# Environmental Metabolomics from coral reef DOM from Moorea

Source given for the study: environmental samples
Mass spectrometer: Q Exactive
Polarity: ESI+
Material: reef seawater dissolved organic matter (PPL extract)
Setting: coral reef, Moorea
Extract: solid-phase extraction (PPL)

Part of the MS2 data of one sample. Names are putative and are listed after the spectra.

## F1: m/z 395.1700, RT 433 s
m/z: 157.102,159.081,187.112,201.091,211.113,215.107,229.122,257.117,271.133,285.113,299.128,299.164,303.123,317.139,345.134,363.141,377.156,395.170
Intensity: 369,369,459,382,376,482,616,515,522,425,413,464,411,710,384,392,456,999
label: C12H13+,C11H11O+,C13H15O+,C13H13O2+ (loss of C7H14O6),-,C14H15O2+ (loss of C6H12O6),C15H17O2+ (loss of C5H10O6),-,C17H19O3+ (loss of C3H8O5),C17H17O4+ (loss of C3H10O4),C18H19O4+ (loss of C2H8O4),C19H23O3+ (loss of CH4O5),C17H19O5+ (loss of C3H8O3),C18H21O5+ (loss of C2H6O3),C19H21O6+ (loss of CH6O2),-,-,precursor
## F2: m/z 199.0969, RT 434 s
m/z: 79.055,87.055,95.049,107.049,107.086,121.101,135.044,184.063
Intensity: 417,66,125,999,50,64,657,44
label: C6H7+ (loss of C4H8O4),-,C6H7O+ (loss of C4H8O3),C7H7O+ (loss of C3H8O3),C8H11+ (loss of C2H4O4),C9H13+ (loss of CH2O4),C8H7O2+ (loss of C2H8O2),-
## F3: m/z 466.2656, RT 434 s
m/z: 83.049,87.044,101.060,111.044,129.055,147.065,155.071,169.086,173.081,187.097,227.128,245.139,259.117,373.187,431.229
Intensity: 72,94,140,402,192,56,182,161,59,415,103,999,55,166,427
label: C5H7O+,C4H7O2+,C5H9O2+,C6H7O2+,C6H9O3+,C6H11O4+,C8H11O3+,C9H13O3+,C8H13O4+,C9H15O4+,C12H19O4+,C12H21O5+,-,C18H29O8+ (loss of C3H11NO2),C21H35O9+ (loss of H2O + NH3)

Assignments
F1 (395.1700): Likely formula C20H26O8 ([M+H]+, ion C20H27O8+).
F2 (199.0969): Likely formula C10H14O4 ([M+H]+, ion C10H15O4+). Confidence 0.86.
F3 (466.2656): Likely formula C21H36O10 ([M+NH4]+, ion C21H40NO10+). Confidence 0.94.
